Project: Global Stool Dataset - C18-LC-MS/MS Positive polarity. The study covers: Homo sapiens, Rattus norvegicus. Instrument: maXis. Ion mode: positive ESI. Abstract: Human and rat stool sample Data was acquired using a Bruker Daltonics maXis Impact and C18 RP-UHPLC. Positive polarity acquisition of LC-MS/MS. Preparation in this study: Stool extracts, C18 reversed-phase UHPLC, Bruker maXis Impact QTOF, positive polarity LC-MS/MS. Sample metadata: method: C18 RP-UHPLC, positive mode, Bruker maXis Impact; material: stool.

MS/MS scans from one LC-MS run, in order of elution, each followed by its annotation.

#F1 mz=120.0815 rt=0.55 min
51.999,"82"
54.049,"53"
90.041,"39"
91.054,"562" C7H7+ (loss of CH3N)
92.059,"118"
93.073,"93"
94.069,"71"
102.046,"231" C8H6+•
102.855,"89"
103.055,"999" C8H7+ (loss of NH3)
104.056,"459"
118.065,"324"
120.081,"349" C8H10N+ precursor
Call: Composition C8H10N+; not identified further. Possibly formed in the source.

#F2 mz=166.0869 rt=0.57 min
91.054,"73" C7H7+ benzyl/tropylium
93.071,"36"
102.049,"41"
103.055,"940" C8H7+ (loss of CH5NO2)
104.058,"60"
107.050,"26"
118.065,"38"
119.074,"24"
120.081,"999" C8H10N+ phenylalanine immonium
121.084,"132"
Call: Best structure, with high confidence: Phenylalanine, NC(Cc1ccccc1)C(=O)O (C9H11NO2, [M+H]+). Class: Carboxylic acids and derivatives.
Ranked candidates for C9H11NO2 [M+H]+: 0.93 Phenylalanine, NC(Cc1ccccc1)C(=O)O; 0.07 other

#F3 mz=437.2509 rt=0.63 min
102.055,"71" C4H8NO2+
110.071,"424" C5H8N3+
136.076,"95" C8H10NO+
138.066,"47" C6H8N3O+
178.134,"400" C10H16N3+
179.137,"40"
182.081,"72" C9H12NO3+
187.071,"50"
187.108,"269" C8H15N2O3+
188.109,"47"
203.103,"38"
206.130,"102"
223.155,"999" C11H19N4O+
224.158,"112"
247.108,"71" C13H15N2O3+ (loss of C7H18N4O2)
251.150,"466" C12H19N4O2+ (loss of C8H14N2O3)
252.152,"59"
293.114,"66" C14H17N2O5+ (loss of C6H16N4)
Call: C20H33N6O5+; most likely C20H32N6O5 as [M+H]+. No structure assigned. Class: Polypeptides.
Ranked candidates for C20H32N6O5 [M+H]+: 0.09 CCC(C)C(NC(=O)C(N)Cc1cnc[nH]1)C(=O)N1CCCC1C(=O)NC(C)C(=O)O (in silico); 0.04 CC(C)CC(NC(=O)C(N)Cc1cnc[nH]1)C(=O)N1CCCC1C(=O)NC(C)C(=O)O (in silico); 0.87 other

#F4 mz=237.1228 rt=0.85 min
94.063,"100"
103.053,"179"
118.064,"84" C8H8N+ (loss of C4H9NO3)
120.080,"999" C8H10N+ (loss of C4H7NO3)
121.063,"118"
121.083,"163"
122.059,"82" C7H8NO+ (loss of C5H9NO2)
132.079,"153"
133.088,"170"
146.095,"102"
148.111,"639" C10H14N+ (loss of C2H3NO3)
149.117,"103"
158.097,"119" C11H12N+ (loss of CH5NO3)
165.141,"86"
166.087,"93" C9H12NO2+ (loss of C3H5NO)
175.122,"179" C11H15N2+ (loss of CH2O3)
191.114,"98"
192.089,"213" C10H12N2O2+•
Call: C12H17N2O3+; most likely C12H16N2O3 as [M+H]+. No structure assigned.

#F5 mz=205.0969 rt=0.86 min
91.055,"36" C7H7+ (loss of C4H6N2O2)
115.054,"260" C9H7+ (loss of C2H6N2O2)
116.058,"39"
117.058,"177" C8H7N+•
118.065,"969" C8H8N+ from *c1c[nH]c2ccccc12
119.069,"98"
130.065,"168" C9H8N+ indolylmethyl (quinolinium)
131.069,"33"
132.081,"287" C9H10N+ from *Cc1c[nH]c2ccccc12
142.065,"207" C10H8N+ (loss of CH5NO2)
143.073,"498" C10H9N+•
144.080,"435" C10H10N+ (loss of CH3NO2)
145.083,"47"
146.060,"999" C9H8NO+ (loss of C2H5NO)
147.063,"94"
159.091,"136" C10H11N2+ tryptophan immonium
170.060,"176" C11H8NO+ (loss of H2O + NH3)
188.071,"186" C11H10NO2+ (loss of NH3)
Call: C11H12N2O2, seen as [M+H]+. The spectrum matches Tryptophan, NC(Cc1c[nH]c2ccccc12)C(=O)O (MSI level 2). (Indoles and derivatives)

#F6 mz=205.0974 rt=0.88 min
91.054,"48" C7H7+ (loss of C4H6N2O2)
115.054,"262" C9H7+ (loss of C2H6N2O2)
116.058,"29"
117.058,"197" C8H7N+•
118.066,"950" C8H8N+ from *c1c[nH]c2ccccc12
119.068,"70"
130.065,"188" C9H8N+ indolylmethyl (quinolinium)
132.081,"274" C9H10N+ from *Cc1c[nH]c2ccccc12
133.084,"33"
142.065,"239" C10H8N+ (loss of CH5NO2)
143.073,"494" C10H9N+•
144.081,"424" C10H10N+ (loss of CH3NO2)
145.084,"51"
146.060,"999" C9H8NO+ (loss of C2H5NO)
147.063,"105"
159.091,"144" C10H11N2+ tryptophan immonium
170.060,"173" C11H8NO+ (loss of H2O + NH3)
188.071,"128" C11H10NO2+ (loss of NH3)
Call: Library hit: Tryptophan; C11H12N2O2; [M+H]+; NC(Cc1c[nH]c2ccccc12)C(=O)O. Class: Organoheterocyclic compounds / Indoles and derivatives.

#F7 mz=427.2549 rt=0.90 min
98.058,"111"
110.072,"63" C5H8N3+
126.054,"165" C6H8NO2+
129.102,"142" C6H13N2O+
144.080,"58" C10H10N+
146.061,"99"
157.093,"77"
183.148,"356" C10H19N2O+
188.072,"258"
195.113,"161" C10H15N2O2+
203.097,"70"
211.144,"306" C11H19N2O2+
217.118,"999" C9H17N2O4+
218.121,"82"
244.203,"75"
314.170,"876" C14H24N3O5+ (loss of C6H11NO)
315.177,"99"
427.254,"78" C20H35N4O6+ precursor
Call: C20H35N4O6+; most likely C20H34N4O6 as [M+H]+. No structure assigned. Class: Polypeptides.
Ranked candidates for C20H34N4O6 [M+H]+: 0.08 CCC(C)C(N)C(=O)N1CCCC1C(=O)N1CCCC1C(=O)NC(C(=O)O)C(C)O (in silico); 0.05 CC(C)CC(N)C(=O)N1CCCC1C(=O)N1CCCC1C(=O)NC(C(=O)O)C(C)O (in silico); 0.87 other

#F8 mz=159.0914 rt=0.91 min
61.968,"158"
89.036,"193"
100.074,"200"
103.054,"221" C8H7+ (loss of C2H4N2)
105.069,"221" C8H9+ (loss of C2H2N2)
114.044,"139"
115.054,"850" C9H7+ (loss of CH4N2)
115.975,"128"
117.058,"949" C8H7N+•
118.060,"195"
130.066,"999" C9H8N+ (loss of CH3N)
131.069,"210"
131.095,"141"
132.080,"726" C9H10N+ (loss of HCN)
140.048,"412"
141.057,"195" C10H7N+•
142.065,"572" C10H8N+ (loss of NH3)
159.090,"691" C10H11N2+ precursor
Call: C10H11N2+; most likely C10H10N2 as [M+H]+. No structure assigned. Class: Indoles and derivatives.
Ranked candidates for C10H10N2 [M+H]+: 0.39 1,2,3,4-tetrahydropyrrolo[2,3-b]indole, c1ccc2c3c([nH]c2c1)NCC3; 0.10 3-(aziridin-2-yl)-1H-indole, c1ccc2c(C3CN3)c[nH]c2c1; 0.06 2-(1H-indol-3-yl)ethanimine, N=CCc1c[nH]c2ccccc12; 0.45 other

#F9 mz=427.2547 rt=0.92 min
98.059,"83" C5H8NO+
110.071,"69" C5H8N3+
120.079,"83"
126.055,"94" C6H8NO2+
129.104,"81"
143.079,"58"
166.088,"53"
183.148,"341" C10H19N2O+
184.150,"59"
188.070,"183" C11H10NO2+
199.108,"50" C9H15N2O3+
211.142,"156" C11H19N2O2+
217.118,"999" C9H17N2O4+
218.122,"77"
227.112,"67" C9H15N4O3+
244.128,"70" C10H18N3O4+ (loss of C10H17NO2)
314.170,"695" C14H24N3O5+ (loss of C6H11NO)
315.173,"81"
Call: C20H35N4O6+; most likely C20H34N4O6 as [M+H]+. No structure assigned. Class: Polypeptides.
Ranked candidates for C20H34N4O6 [M+H]+: 0.08 CCC(C)C(N)C(=O)N1CCCC1C(=O)N1CCCC1C(=O)NC(C(=O)O)C(C)O (in silico); 0.05 CC(C)CC(N)C(=O)N1CCCC1C(=O)N1CCCC1C(=O)NC(C(=O)O)C(C)O (in silico); 0.87 other

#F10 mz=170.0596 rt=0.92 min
89.038,"73" C7H5+ (loss of C4H3NO)
98.062,"75"
110.072,"195"
115.053,"999" C9H7+ (loss of C2HNO)
116.059,"89"
126.055,"75"
126.090,"80"
130.064,"126"
135.064,"161"
140.047,"115"
141.056,"67"
142.067,"96"
143.094,"85"
144.011,"75"
146.055,"72"
161.081,"81"
165.156,"72"
170.058,"346"
Call: C11H8NO+; most likely C11H7NO as [M+H]+. No structure assigned.
Ranked candidates: 0.06 Indoleacrylic acid, O=C(O)C=Cc1c[nH]c2ccccc12 as [M+H-H2O]+; 0.04 pyrano[3,2-f]indole, c1coc2cc3nccc3cc2c1 as [M+H]+; 0.04 3-amino-2-naphthoic acid, Nc1cc2ccccc2cc1C(=O)O as [M+H-H2O]+; 0.86 other

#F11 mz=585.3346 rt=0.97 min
112.087,"135" C5H10N3+
157.104,"81"
181.135,"71"
188.069,"157" C11H10NO2+
197.128,"80" C10H17N2O2+
205.094,"80"
211.155,"271" C10H19N4O+
215.137,"228"
228.180,"138"
256.176,"76" C11H22N5O2+
282.190,"126"
299.218,"211" C13H27N6O2+
354.177,"236" C15H24N5O5+
371.203,"999" C15H27N6O5+
372.205,"226"
486.265,"147" C20H36N7O7+ (loss of C5H9NO)
568.308,"132" C25H42N7O8+ (loss of NH3)
585.335,"860" C25H45N8O8+ precursor
Call: C25H45N8O8+; most likely C25H44N8O8 as [M+H]+. No structure assigned. Class: Polypeptides.
Ranked candidates for C25H44N8O8 [M+H]+: 0.17 CC(C)C(NC(=O)C1CCCN1C(=O)C(CC(=O)O)NC(=O)C(NC(=O)C(N)CCCNC(=N)N)C(C)C)C(=O)O (in silico); 0.83 other

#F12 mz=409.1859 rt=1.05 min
118.065,"25"
132.081,"22"
144.080,"55" C10H10N+
146.060,"259" C9H8NO+
147.063,"29"
159.091,"32"
188.070,"999" C11H10NO2+
189.073,"79"
205.097,"160" C11H13N2O2+
Call: Composition C22H25N4O4+; not identified further. Class: Indoles and derivatives.
Ranked candidates for C11H12N2O2 [2M+H]+: 0.30 Tryptophan, NC(Cc1c[nH]c2ccccc12)C(=O)O; 0.70 other
